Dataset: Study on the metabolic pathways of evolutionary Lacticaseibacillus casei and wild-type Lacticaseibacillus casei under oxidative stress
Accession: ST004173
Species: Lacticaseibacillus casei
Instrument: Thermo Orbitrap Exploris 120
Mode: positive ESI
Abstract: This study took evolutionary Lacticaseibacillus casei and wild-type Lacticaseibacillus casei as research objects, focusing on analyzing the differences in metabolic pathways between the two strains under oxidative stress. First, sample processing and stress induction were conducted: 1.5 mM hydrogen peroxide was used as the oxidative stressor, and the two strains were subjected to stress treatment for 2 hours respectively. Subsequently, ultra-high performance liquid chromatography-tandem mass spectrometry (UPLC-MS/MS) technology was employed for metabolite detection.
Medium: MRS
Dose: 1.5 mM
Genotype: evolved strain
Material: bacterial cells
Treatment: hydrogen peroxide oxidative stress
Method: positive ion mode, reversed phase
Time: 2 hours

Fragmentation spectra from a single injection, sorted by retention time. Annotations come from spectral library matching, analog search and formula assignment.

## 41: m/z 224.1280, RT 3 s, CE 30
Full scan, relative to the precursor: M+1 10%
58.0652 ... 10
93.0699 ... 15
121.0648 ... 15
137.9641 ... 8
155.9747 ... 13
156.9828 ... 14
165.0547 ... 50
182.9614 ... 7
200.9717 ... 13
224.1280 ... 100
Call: The ion is C12H18NO3+. Confidence 1.00.
Peak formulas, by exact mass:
- 58.0652 C3H8N+ (loss of C9H10O3)
- 93.0699 C7H9+ (loss of C5H9NO3)
- 121.0648 C8H9O+ (loss of C4H9NO2)
- 165.0547 C9H9O3+ (loss of C3H9N)
- 224.1280 precursor

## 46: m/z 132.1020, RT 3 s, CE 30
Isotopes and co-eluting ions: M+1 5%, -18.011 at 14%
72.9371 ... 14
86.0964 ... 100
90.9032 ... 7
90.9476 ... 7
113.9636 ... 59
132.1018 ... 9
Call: Likely formula C6H13NO2 ([M+H]+, ion C6H14NO2+). Class: Carboxylic acids and derivatives. Confidence 0.97.
Possible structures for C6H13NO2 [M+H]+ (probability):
- Leucine, CC(C)CC(N)C(=O)O, p=0.28
- Isoleucine, CCC(C)C(N)C(=O)O, p=0.12
- Norleucine, CCCCC(N)C(=O)O, p=0.05
- something else, p=0.55
Peak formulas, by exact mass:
- 86.0964 C5H12N+ (loss of CH2O2)
- 132.1018 precursor

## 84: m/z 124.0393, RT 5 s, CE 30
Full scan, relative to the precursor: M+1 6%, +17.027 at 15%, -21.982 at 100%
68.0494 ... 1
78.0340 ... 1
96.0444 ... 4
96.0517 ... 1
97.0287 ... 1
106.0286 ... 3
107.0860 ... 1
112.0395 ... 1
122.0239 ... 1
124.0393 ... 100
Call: Likely formula C6H5NO2 ([M+H]+, ion C6H6NO2+). Confidence 0.92.
Peak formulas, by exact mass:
- 68.0494 C4H6N+ (loss of C2O2)
- 78.0340 C5H4N+ (loss of CH2O2)
- 96.0444 C5H6NO+ (loss of CO)
- 97.0287 C5H5O2+ (loss of HCN)
- 106.0286 C6H4NO+ (loss of H2O)
- 124.0393 precursor

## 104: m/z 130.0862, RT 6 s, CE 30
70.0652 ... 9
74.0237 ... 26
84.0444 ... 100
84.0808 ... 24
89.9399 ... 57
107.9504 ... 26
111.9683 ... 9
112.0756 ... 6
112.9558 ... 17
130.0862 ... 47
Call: The ion is C6H12NO2+. Confidence 0.97.
Peak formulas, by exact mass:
- 70.0652 C4H8N+ (loss of C2H4O2)
- 74.0237 C2H4NO2+ (loss of C4H8)
- 84.0444 C4H6NO+ (loss of C2H6O)
- 84.0808 C5H10N+ (loss of CH2O2)
- 112.0756 C6H10NO+ (loss of H2O)
- 130.0862 precursor

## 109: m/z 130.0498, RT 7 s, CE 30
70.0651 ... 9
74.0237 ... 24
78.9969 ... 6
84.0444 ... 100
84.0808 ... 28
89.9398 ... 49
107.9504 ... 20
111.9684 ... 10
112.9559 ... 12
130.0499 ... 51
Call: The ion is C5H8NO3+. Confidence 1.00.
Peak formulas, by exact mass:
- 74.0237 C2H4NO2+ (loss of C3H4O)
- 84.0444 C4H6NO+ (loss of CH2O2)
- 130.0499 precursor

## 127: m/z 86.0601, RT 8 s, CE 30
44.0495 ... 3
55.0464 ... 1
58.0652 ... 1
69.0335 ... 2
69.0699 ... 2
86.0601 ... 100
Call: Likely formula C4H7NO ([M+H]+, ion C4H8NO+). Confidence 0.98.
Peak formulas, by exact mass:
- 44.0495 C2H6N+ (loss of C2H2O)
- 58.0652 C3H8N+ (loss of CO)
- 69.0335 C4H5O+ (loss of NH3)
- 86.0601 precursor

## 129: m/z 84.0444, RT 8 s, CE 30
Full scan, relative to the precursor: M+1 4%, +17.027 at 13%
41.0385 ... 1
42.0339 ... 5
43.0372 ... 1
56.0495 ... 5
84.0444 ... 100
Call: The ion is C4H6NO+. Confidence 1.00.
Peak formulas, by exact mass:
- 41.0385 C3H5+ (loss of HNCO)
- 42.0339 C2H4N+ (loss of C2H2O)
- 56.0495 C3H6N+ (loss of CO)
- 84.0444 precursor

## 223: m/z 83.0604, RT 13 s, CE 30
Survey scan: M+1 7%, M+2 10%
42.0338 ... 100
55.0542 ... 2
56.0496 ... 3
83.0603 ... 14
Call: The ion is C4H7N2+. Confidence 0.99.
Peak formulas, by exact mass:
- 42.0338 C2H4N+ (loss of C2H3N)
- 83.0603 precursor

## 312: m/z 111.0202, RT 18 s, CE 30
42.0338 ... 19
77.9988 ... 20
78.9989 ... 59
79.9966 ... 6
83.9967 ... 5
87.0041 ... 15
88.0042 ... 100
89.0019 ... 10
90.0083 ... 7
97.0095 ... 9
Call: No annotation.

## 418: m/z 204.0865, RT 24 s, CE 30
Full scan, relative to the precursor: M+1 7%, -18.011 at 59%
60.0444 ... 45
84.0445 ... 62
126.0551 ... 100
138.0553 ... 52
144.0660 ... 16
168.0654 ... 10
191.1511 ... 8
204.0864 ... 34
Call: The ion is C8H14NO5+. Confidence 1.00.
Peak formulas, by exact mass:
- 60.0444 C2H6NO+ (loss of C6H8O4)
- 84.0445 C4H6NO+ (loss of C4H8O4)
- 126.0551 C6H8NO2+ (loss of C2H6O3)
- 138.0553 C7H8NO2+ (loss of CH6O3)
- 144.0660 C6H10NO3+ (loss of C2H4O2)
- 168.0654 C8H10NO3+ (loss of 2 H2O)
- 204.0864 precursor

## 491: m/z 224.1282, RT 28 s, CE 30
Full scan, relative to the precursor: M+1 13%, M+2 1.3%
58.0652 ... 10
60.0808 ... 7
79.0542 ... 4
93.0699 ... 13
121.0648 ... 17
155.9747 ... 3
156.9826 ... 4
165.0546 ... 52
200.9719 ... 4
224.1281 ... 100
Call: The ion is C12H18NO3+. Confidence 1.00.
Peak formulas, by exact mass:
- 58.0652 C3H8N+ (loss of C9H10O3)
- 60.0808 C3H10N+ (loss of C9H8O3)
- 79.0542 C6H7+ (loss of C6H11NO3)
- 93.0699 C7H9+ (loss of C5H9NO3)
- 121.0648 C8H9O+ (loss of C4H9NO2)
- 165.0546 C9H9O3+ (loss of C3H9N)
- 224.1281 precursor

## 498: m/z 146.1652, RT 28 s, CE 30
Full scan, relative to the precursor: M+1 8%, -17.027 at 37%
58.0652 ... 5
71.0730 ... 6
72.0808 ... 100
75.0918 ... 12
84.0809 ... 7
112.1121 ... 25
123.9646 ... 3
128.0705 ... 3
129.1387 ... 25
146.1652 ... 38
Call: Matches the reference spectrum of spermidine. Formula C7H19N3, ion [M+H]+, structure NCCCCNCCCN. Regioisomers cannot be ruled out by MS2.
Peak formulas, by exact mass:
- 58.0652 C3H8N+ (loss of C4H12N2)
- 72.0808 C4H10N+ (loss of C3H10N2)
- 75.0918 C3H11N2+ (loss of C4H9N)
- 129.1387 C7H17N2+ (loss of NH3)
- 146.1652 precursor

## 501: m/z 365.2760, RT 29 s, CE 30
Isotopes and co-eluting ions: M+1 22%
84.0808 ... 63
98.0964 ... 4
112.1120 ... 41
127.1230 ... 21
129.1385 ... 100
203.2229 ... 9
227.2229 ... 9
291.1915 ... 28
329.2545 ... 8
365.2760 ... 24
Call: Likely formula C16H36N4O5 ([M+H]+, ion C16H37N4O5+). Confidence 0.99.
Peak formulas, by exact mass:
- 84.0808 C5H10N+
- 98.0964 C6H12N+
- 112.1120 C7H14N+
- 127.1230 C7H15N2+
- 129.1385 C7H17N2+
- 203.2229 C10H27N4+ (loss of C6H10O5)
- 227.2229 C12H27N4+ (loss of C4H10O5)
- 291.1915 C13H27N2O5+ (loss of C3H10N2)
- 329.2545 C16H33N4O3+ (loss of 2 H2O)
- 365.2760 precursor

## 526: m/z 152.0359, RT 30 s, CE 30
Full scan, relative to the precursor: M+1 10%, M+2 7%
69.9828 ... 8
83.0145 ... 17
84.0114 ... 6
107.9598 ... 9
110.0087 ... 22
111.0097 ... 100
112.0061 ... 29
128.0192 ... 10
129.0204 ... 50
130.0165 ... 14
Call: Unassigned.

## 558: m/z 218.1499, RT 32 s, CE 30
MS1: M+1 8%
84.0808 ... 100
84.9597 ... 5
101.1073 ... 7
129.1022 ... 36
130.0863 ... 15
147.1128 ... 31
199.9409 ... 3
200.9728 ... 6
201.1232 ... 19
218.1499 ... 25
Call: The ion is C9H20N3O3+. Class: Carboxylic acids and derivatives. Confidence 1.00.
Peak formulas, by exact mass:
- 84.0808 C5H10N+ (loss of C4H10N2O3)
- 101.1073 C5H13N2+ (loss of C4H7NO3)
- 129.1022 C6H13N2O+ (loss of C3H7NO2)
- 130.0863 C6H12NO2+ (loss of C3H8N2O)
- 147.1128 C6H15N2O2+ (loss of C3H5NO)
- 201.1232 C9H17N2O3+ (loss of NH3)
- 218.1499 precursor

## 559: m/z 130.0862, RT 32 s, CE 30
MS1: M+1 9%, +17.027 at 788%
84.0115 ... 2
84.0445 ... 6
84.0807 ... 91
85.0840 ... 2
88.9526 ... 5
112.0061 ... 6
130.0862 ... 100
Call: The ion is C6H12NO2+. Class: Carboxylic acids and derivatives. May be an in-source fragment. Confidence 1.00.
Peak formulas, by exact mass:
- 84.0445 C4H6NO+ (loss of C2H6O)
- 84.0807 C5H10N+ (loss of CH2O2)
- 130.0862 precursor

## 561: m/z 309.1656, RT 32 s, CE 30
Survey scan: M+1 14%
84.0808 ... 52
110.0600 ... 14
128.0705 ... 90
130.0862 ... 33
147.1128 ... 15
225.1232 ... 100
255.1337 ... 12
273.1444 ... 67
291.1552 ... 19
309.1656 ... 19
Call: fructosyl-lysine, C12H24N2O7, [M+H]+, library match (level 2). SMILES C(CCCNCC(=O)C(O)C(O)C(O)CO)C(N)C(=O)O. Belongs to Organic acids and derivatives / Carboxylic acids and derivatives.
Peak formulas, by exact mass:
- 84.0808 C5H10N+
- 110.0600 C6H8NO+ (loss of C6H17NO6)
- 128.0705 C6H10NO2+ (loss of C6H15NO5)
- 130.0862 C6H12NO2+ (loss of C6H13NO5)
- 147.1128 C6H15N2O2+ (loss of C6H10O5)
- 225.1232 C11H17N2O3+ (loss of CH8O4)
- 255.1337 C12H19N2O4+ (loss of 3 H2O)
- 273.1444 C12H21N2O5+ (loss of 2 H2O)
- 291.1552 C12H23N2O6+ (loss of H2O)
- 309.1656 precursor

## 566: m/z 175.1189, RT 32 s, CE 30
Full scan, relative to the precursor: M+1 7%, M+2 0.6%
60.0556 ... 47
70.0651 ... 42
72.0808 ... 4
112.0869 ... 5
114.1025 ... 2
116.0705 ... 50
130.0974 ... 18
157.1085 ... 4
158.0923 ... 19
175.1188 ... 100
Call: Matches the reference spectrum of Arginine. Formula C6H14N4O2, ion [M+H]+, structure C(CNC(=N)N)CC(N)C(=O)O.
Peak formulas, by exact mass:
- 70.0651 C4H8N+ (loss of C2H7N3O2)
- 72.0808 C4H10N+ (loss of C2H5N3O2)
- 112.0869 C5H10N3+ (loss of CH5NO2)
- 114.1025 C5H12N3+ (loss of CH3NO2)
- 116.0705 C5H10NO2+ (loss of CH5N3)
- 130.0974 C5H12N3O+ (loss of CH3NO)
- 157.1085 C6H13N4O+ (loss of H2O)
- 158.0923 C6H12N3O2+ (loss of NH3)
- 175.1188 precursor

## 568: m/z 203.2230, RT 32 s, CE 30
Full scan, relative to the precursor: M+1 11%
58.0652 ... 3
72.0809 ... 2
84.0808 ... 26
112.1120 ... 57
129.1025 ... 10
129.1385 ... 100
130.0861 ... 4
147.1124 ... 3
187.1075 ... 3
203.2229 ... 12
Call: C10H26N4, seen as [M+H]+. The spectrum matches Spermine, NCCCNCCCCNCCCN (MSI level 2). Class: Organonitrogen compounds.
Peak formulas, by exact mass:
- 58.0652 C3H8N+ (loss of C7H19N3)
- 72.0809 C4H10N+ (loss of C6H17N3)
- 84.0808 C5H10N+ (loss of C5H17N3)
- 129.1385 C7H17N2+ (loss of C3H10N2)
- 203.2229 precursor

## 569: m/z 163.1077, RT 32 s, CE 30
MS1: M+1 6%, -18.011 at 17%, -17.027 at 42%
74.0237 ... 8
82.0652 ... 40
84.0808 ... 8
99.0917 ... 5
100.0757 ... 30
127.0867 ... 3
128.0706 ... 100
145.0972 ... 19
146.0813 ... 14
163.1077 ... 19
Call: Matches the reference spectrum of 5-hydroxylysine. Formula C6H14N2O3, ion [M+H]+, structure NCC(O)CCC(N)C(=O)O.
Peak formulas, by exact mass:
- 74.0237 C2H4NO2+ (loss of C4H11NO)
- 82.0652 C5H8N+ (loss of CH7NO3)
- 84.0808 C5H10N+ (loss of CH5NO3)
- 99.0917 C5H11N2+ (loss of CH2O2 + H2O)
- 100.0757 C5H10NO+ (loss of CH5NO2)
- 127.0867 C6H11N2O+ (loss of 2 H2O)
- 128.0706 C6H10NO2+ (loss of H2O + NH3)
- 145.0972 C6H13N2O2+ (loss of H2O)
- 146.0813 C6H12NO3+ (loss of NH3)
- 163.1077 precursor

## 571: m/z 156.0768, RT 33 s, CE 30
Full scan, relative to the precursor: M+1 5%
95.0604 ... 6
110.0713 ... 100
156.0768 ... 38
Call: The ion is C6H10N3O2+. Class: Carboxylic acids and derivatives. May be an in-source fragment. Confidence 1.00.
Peak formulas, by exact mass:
- 95.0604 C5H7N2+ (loss of CH3NO2)
- 110.0713 C5H8N3+ (loss of CH2O2)
- 156.0768 precursor

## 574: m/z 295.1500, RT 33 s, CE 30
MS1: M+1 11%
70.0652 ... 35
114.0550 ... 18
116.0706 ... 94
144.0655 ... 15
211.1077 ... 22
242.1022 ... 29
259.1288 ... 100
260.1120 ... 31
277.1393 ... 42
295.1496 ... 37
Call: Likely formula C11H22N2O7 ([M+H]+, ion C11H23N2O7+). Class: Carboxylic acids and derivatives. Confidence 1.00.
Possible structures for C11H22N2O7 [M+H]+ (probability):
- NCCCC(NCC(=O)C(O)C(O)C(O)CO)C(=O)O, p=0.15
- NC(CCCNCC(=O)C(O)C(O)C(O)CO)C(=O)O (in silico), p=0.12
- NC(CCCNCC1(O)OCC(O)C(O)C1O)C(=O)O, p=0.04
- something else, p=0.69
Peak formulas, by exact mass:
- 70.0652 C4H8N+
- 114.0550 C5H8NO2+ (loss of C6H15NO5)
- 116.0706 C5H10NO2+ (loss of C6H13NO5)
- 144.0655 C6H10NO3+ (loss of C5H13NO4)
- 211.1077 C10H15N2O3+ (loss of CH8O4)
- 242.1022 C11H16NO5+ (loss of 2 H2O + NH3)
- 259.1288 C11H19N2O5+ (loss of 2 H2O)
- 260.1120 C11H18NO6+ (loss of H2O + NH3)
- 277.1393 C11H21N2O6+ (loss of H2O)
- 295.1496 precursor

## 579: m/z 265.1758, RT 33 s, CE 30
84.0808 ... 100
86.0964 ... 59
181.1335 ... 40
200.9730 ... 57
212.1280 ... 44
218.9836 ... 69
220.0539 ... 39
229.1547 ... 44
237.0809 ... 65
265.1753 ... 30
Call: Likely formula C11H24N2O5 ([M+H]+, ion C11H25N2O5+). Class: Organooxygen compounds. Confidence 0.95.
Possible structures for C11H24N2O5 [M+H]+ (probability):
- NCCCCCNCC(=O)C(O)C(O)C(O)CO (in silico), p=0.11
- NCCCCCNC(C=O)C(O)C(O)C(O)CO (in silico), p=0.03
- something else, p=0.86
Peak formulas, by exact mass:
- 84.0808 C5H10N+ (loss of C6H15NO5)
- 86.0964 C5H12N+ (loss of C6H13NO5)
- 181.1335 C10H17N2O+ (loss of CH8O4)
- 212.1280 C11H18NO3+ (loss of 2 H2O + NH3)
- 229.1547 C11H21N2O3+ (loss of 2 H2O)
- 265.1753 precursor

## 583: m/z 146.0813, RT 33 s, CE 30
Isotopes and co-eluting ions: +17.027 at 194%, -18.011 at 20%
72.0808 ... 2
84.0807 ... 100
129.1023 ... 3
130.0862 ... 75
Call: The ion is C6H12NO3+. Confidence 0.97.
Peak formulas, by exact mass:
- 84.0807 C5H10N+ (loss of CH2O3)

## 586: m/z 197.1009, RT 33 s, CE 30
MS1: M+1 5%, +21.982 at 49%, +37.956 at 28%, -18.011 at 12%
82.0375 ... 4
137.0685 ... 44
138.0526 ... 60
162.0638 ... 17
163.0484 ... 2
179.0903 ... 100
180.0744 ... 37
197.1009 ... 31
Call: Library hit: Arginine; C6H14N4O2; [M+Na]+; OC(=O)C(N)CCCNC(=N)N. A positional isomer or stereoisomer could give the same spectrum. (Organic acids and derivatives / Carboxylic acids and derivatives).
Peak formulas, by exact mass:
- 137.0685 C5H10N2NaO+ (loss of CH4N2O)
- 138.0526 C5H9NNaO2+ (loss of CH5N3)
- 179.0903 C6H12N4NaO+ (loss of H2O)
- 180.0744 C6H11N3NaO2+ (loss of NH3)
- 197.1009 precursor

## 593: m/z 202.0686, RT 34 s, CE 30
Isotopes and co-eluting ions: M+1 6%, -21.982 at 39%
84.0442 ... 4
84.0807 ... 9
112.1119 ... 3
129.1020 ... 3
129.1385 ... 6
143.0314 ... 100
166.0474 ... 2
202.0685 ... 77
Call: Likely formula C6H13NO5 ([M+Na]+, ion C6H13NNaO5+). Confidence 0.96.
Possible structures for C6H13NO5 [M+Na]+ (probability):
- Glucosamine, NC1C(O)OC(CO)C(O)C1O, p=0.30
- 2-amino-3,4,5,6-tetrahydroxyhexanal, NC(C=O)C(O)C(O)C(O)CO, p=0.10
- 6-iminohexane-1,2,3,4,5-pentol, N=CC(O)C(O)C(O)C(O)CO, p=0.03
- something else, p=0.57
Peak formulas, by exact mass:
- 84.0807 C5H10N+ (loss of CH3NaO5)
- 143.0314 C4H8NaO4+ (loss of C2H5NO)
- 202.0685 precursor

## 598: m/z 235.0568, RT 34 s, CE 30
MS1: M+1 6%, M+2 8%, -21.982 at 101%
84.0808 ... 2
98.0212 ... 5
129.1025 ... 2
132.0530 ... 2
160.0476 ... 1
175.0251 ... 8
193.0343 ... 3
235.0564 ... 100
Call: The ion is C6H13KN4NaO2+. Another ion of the same compound would help confirm this. Confidence 0.98.
Peak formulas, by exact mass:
- 84.0808 C5H10N+ (loss of CH3KN3NaO2)
- 98.0212 C2H5NNaO2+ (loss of C4H8KN3)
- 129.1025 C6H13N2O+ (loss of KN2NaO)
- 175.0251 C5H9KN2NaO+ (loss of CH4N2O)
- 193.0343 C5H11KN2NaO2+ (loss of CH2N2)
- 235.0564 precursor

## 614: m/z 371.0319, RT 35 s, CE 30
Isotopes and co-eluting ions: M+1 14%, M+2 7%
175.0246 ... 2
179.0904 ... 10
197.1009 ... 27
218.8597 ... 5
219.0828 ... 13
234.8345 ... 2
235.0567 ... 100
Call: Not annotated.

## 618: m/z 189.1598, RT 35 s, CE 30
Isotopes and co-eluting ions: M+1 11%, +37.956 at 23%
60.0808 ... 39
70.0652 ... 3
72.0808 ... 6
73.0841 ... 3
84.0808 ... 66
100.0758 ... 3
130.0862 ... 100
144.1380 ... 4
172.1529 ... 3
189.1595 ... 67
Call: The ion is C9H21N2O2+. Class: Carboxylic acids and derivatives. Confidence 1.00.
Peak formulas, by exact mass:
- 60.0808 C3H10N+ (loss of C6H11NO2)
- 72.0808 C4H10N+ (loss of C5H11NO2)
- 84.0808 C5H10N+ (loss of C4H11NO2)
- 130.0862 C6H12NO2+ (loss of C3H9N)
- 189.1595 precursor

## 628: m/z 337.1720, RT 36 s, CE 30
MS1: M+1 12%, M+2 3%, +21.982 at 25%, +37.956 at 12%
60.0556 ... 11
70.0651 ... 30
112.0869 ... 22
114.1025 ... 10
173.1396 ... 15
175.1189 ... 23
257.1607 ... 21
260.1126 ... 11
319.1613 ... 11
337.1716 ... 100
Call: Likely formula C12H24N4O7 ([M+H]+, ion C12H25N4O7+). Confidence 0.99.
Possible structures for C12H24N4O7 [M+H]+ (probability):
- N2-Fructopyranosylarginine, N=C(N)NCCCC(NCC1(O)OCC(O)C(O)C1O)C(=O)O, p=0.22
- NC(N)=NCCCC(NCC(=O)C(O)C(O)C(O)CO)C(=O)O, p=0.09
- NC(N)=NCCCC(NC1C(O)OC(CO)C(O)C1O)C(=O)O, p=0.05
- something else, p=0.64
Peak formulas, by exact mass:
- 70.0651 C4H8N+
- 112.0869 C5H10N3+
- 114.1025 C5H12N3+
- 173.1396 C7H17N4O+ (loss of C5H8O6)
- 175.1189 C6H15N4O2+ (loss of C6H10O5)
- 257.1607 C11H21N4O3+ (loss of CH4O4)
- 260.1126 C11H18NO6+ (loss of CH7N3O)
- 319.1613 C12H23N4O6+ (loss of H2O)
- 337.1716 precursor
